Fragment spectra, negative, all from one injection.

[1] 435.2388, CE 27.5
59.0138:4590 C2H3O2-; 61.9882:910; 71.0138:160; 73.0295:680 C3H5O2-; 101.0244:220 C4H5O3-; 125.0246:290 C6H5O3-; 151.0038:170; 168.0063:220; 201.1287:850 C14H17O-; 217.1598:160; 263.1279:330; 271.0614:230; 285.2220:620 C20H29O-; 287.1656:300 C18H23O3-; 301.1809:590 C19H25O3-; 333.2062:210 C20H29O4-; 347.1859:350 C20H27O5-; 347.2228:3799 C21H31O4-; 348.2262:500; 357.2069:490 C22H29O4-; 361.2012:600 C21H29O5-; 375.2173:1440 C22H31O5-; 376.2208:170; 390.2384:260; 394.1999:160; 417.2283:410 C24H33O6-; 422.2305:190; 435.2386:10000 precursor
Annotation: Ion formula C24H35O7-; adduct and structure open.

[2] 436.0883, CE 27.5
59.0138:460 C2H3O2-; 61.9883:590; 69.0347:290 C4H5O-; 71.0137:240 C3H3O2-; 85.0295:250 C4H5O2-; 97.0295:260 C5H5O2-; 108.0219:190; 115.9208:190; 122.0250:1110 C6H4NO2-; 123.0089:750; 124.0167:1591 C6H4O3-•; 125.0246:4370 C6H5O3-; 126.0281:190; 137.0245:680 C7H5O3-; 149.9960:2690; 151.0039:470; 152.0085:200; 168.0066:5010 C7H4O5-•; 169.0142:620 C7H5O5-; 313.0566:540 C13H13O9-; 357.0069:170; 418.0754:330; 436.0885:10000 precursor
Annotation: Ion formula C19H18NO11-; adduct and structure open.

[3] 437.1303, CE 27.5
59.0138:1300 C2H3O2-; 61.9883:720; 67.0189:1030 C4H3O-; 71.0138:1270 C3H3O2-; 73.0295:620 C3H5O2-; 85.0295:490 C4H5O2-; 89.0245:770 C3H5O3-; 97.0296:340; 101.0246:1030 C4H5O3-; 111.0089:10000 C5H3O3-; 113.0247:450 C5H5O3-; 116.9287:410; 125.0246:1851 C6H5O3-; 149.0068:420; 153.0192:340; 161.0457:330; 163.0613:410 C6H11O5-; 181.0719:1350 C6H13O6-; 192.9964:610; 325.1140:1240 C12H21O10-; 437.1245:1240
Annotation: Likely formula C17H26O13 ([M-H]-, ion C17H25O13-).

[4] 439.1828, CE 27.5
59.0137:6792 C2H3O2-; 61.9882:410; 69.9252:420; 71.0138:4580 C3H3O2-; 73.0295:1379 C3H5O2-; 85.0296:830 C4H5O2-; 89.0245:7031 C3H5O3-; 97.0298:350; 99.0089:1060 C4H3O3-; 101.0245:2959 C4H5O3-; 113.0246:1479 C5H5O3-; 119.0351:1240 C4H7O4-; 125.0244:450 C6H5O3-; 131.0352:1331 C5H7O4-; 149.0456:3411 C5H9O5-; 161.0455:380; 179.0562:570 C6H11O6-; 191.0560:1000 C7H11O6-; 247.1186:380; 379.1606:10000 C16H27O10-; 380.1647:1281
Annotation: Ion formula C18H31O12-; adduct and structure open.

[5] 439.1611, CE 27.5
57.0345:10000 C3H5O-; 59.0138:9902 C2H3O2-; 61.9883:1660; 71.0138:2170 C3H3O2-; 73.0295:760 C3H5O2-; 85.0295:920 C4H5O2-; 88.9881:1290 C2HO4-; 89.0245:760 C3H5O3-; 93.0347:350; 99.0453:8618 C5H7O2-; 101.0245:2639 C4H5O3-; 101.0608:350; 113.0246:760 C5H5O3-; 117.0347:570 C8H5O-; 119.0506:570 C8H7O-; 121.0297:920 C7H5O2-; 125.0246:4399 C6H5O3-; 137.0245:660 C7H5O3-; 143.1081:650 C8H15O2-; 145.0297:2200 C9H5O2-; 161.0242:320; 161.0460:1180 C6H9O5-; 163.0408:480 C9H7O3-; 277.1807:530 C17H25O3-
Annotation: Ion formula C21H27O10-; adduct and structure open.

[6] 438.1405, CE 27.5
57.0345:6572 C3H5O-; 59.0138:7959 C2H3O2-; 61.9883:830; 71.0138:3191 C3H3O2-; 73.0295:1090 C3H5O2-; 81.0346:360; 83.0138:520 C4H3O2-; 85.0295:1650 C4H5O2-; 89.0245:330; 99.0088:480 C4H3O3-; 99.0452:10000 C5H7O2-; 101.0245:2939 C4H5O3-; 113.0245:1620 C5H5O3-; 121.0298:400 C7H5O2-; 125.0246:6040 C6H5O3-; 143.0348:420 C6H7O4-; 147.0454:2791 C9H7O2-; 158.0613:690 C10H8NO-; 159.0299:350; 161.0457:3459 C6H9O5-; 188.0563:830 C7H10NO5-; 189.0561:320; 276.0880:1090 C14H14NO5-; 277.1654:740; 294.0980:330; 336.1089:500 C16H18NO7-
Annotation: Likely formula C20H25NO10 ([M-H]-, ion C20H24NO10-).

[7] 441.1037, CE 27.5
59.0137:2720 C2H3O2-; 68.9981:310 C3HO2-; 71.0138:1980 C3H3O2-; 72.9931:260 C2HO3-; 73.0294:240 C3H5O2-; 83.0139:280 C4H3O2-; 85.0295:760 C4H5O2-; 87.0088:340 C3H3O3-; 89.0245:1600 C3H5O3-; 99.0088:490 C4H3O3-; 101.0245:1260 C4H5O3-; 109.0297:600 C6H5O2-; 113.0246:980 C5H5O3-; 113.9959:1250 C4H2O4-•; 115.0039:630 C4H3O4-; 119.0351:740 C4H7O4-; 121.0296:4719 C7H5O2-; 127.0040:260 C5H3O4-; 157.0145:240 C6H5O5-; 161.0451:230 C6H9O5-; 174.0170:1490 C6H6O6-•; 205.1237:340 C13H17O2-; 217.1228:300 C14H17O2-; 249.1338:240; 261.1126:410 C15H17O4-; 381.0829:1000 C17H17O10-; 397.1869:580; 441.1037:10000 precursor
Annotation: Ion formula C19H21O12-; adduct and structure open.

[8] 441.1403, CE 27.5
59.0138:550 C2H3O2-; 61.9883:340; 71.0138:540 C3H3O2-; 85.0295:350; 101.0246:310; 117.0348:1740 C8H5O-; 119.0504:1591 C8H7O-; 145.0296:10000 C9H5O2-; 146.0331:430; 161.0609:420 C10H9O2-; 163.0402:2390 C9H7O3-; 205.0506:780 C11H9O4-; 235.0609:750 C12H11O5-; 265.0716:1180 C13H13O6-; 295.1031:540 C11H19O9-; 367.1033:5908 C17H19O9-; 368.1071:570
Annotation: Ion formula C20H25O11-; adduct and structure open.

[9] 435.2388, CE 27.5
59.0138:1600 C2H3O2-; 61.9883:710; 71.0138:400 C3H3O2-; 73.0296:580 C3H5O2-; 313.2169:2500 C21H29O2-; 314.2208:400; 331.1911:580 C20H27O4-; 331.2289:1110 C21H31O3-; 357.2064:450 C22H29O4-; 375.2177:10000 C22H31O5-; 376.2205:1090; 435.2397:5298 precursor
Annotation: Ion formula C24H35O7-; adduct and structure open.

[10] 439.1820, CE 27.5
59.0137:10000 C2H3O2-; 61.9882:390; 69.8868:520; 71.0139:6528 C3H3O2-; 73.0295:820 C3H5O2-; 83.0139:420 C4H3O2-; 85.0295:1290 C4H5O2-; 87.0088:340; 89.0245:8921 C3H5O3-; 101.0246:3799 C4H5O3-; 113.0247:2180 C5H5O3-; 119.0351:2340 C4H7O4-; 131.0352:1230 C5H7O4-; 143.0353:600 C6H7O4-; 149.0457:3020 C5H9O5-; 161.0455:780 C6H9O5-; 179.0562:2800 C6H11O6-; 191.0557:600 C7H11O6-; 247.1187:2111 C11H19O6-; 379.1607:7559 C16H27O10-; 380.1635:740
Annotation: Ion formula C18H31O12-; adduct and structure open.

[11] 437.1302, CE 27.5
59.0138:1420 C2H3O2-; 61.9883:450; 67.0189:1310 C4H3O-; 71.0138:1410 C3H3O2-; 73.0295:350; 85.0296:580 C4H5O2-; 88.0405:500; 89.0245:850 C3H5O3-; 97.0296:360; 101.0245:1340 C4H5O3-; 111.0089:10000 C5H3O3-; 112.0123:350; 113.0245:570 C5H5O3-; 125.0246:1550 C6H5O3-; 163.0614:720 C6H11O5-; 181.0719:820 C6H13O6-; 185.0278:470; 205.0717:510 C8H13O6-; 218.1033:620; 229.0174:350; 325.1139:2920 C12H21O10-; 393.0859:520; 437.1249:520
Annotation: Ion formula C17H25O13-; adduct and structure open.

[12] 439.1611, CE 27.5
57.0345:10000 C3H5O-; 59.0138:9902 C2H3O2-; 61.9883:1660; 71.0138:2170 C3H3O2-; 73.0295:760 C3H5O2-; 85.0295:920 C4H5O2-; 88.9881:1290 C2HO4-; 89.0245:760 C3H5O3-; 93.0347:350; 99.0453:8618 C5H7O2-; 101.0245:2639 C4H5O3-; 101.0608:350; 113.0246:760 C5H5O3-; 117.0347:570 C8H5O-; 119.0506:570 C8H7O-; 121.0297:920 C7H5O2-; 125.0246:4399 C6H5O3-; 137.0245:660 C7H5O3-; 143.1081:650 C8H15O2-; 145.0297:2200 C9H5O2-; 161.0242:320; 161.0460:1180 C6H9O5-; 163.0408:480 C9H7O3-; 277.1807:530 C17H25O3-
Annotation: Ion formula C21H27O10-; adduct and structure open.
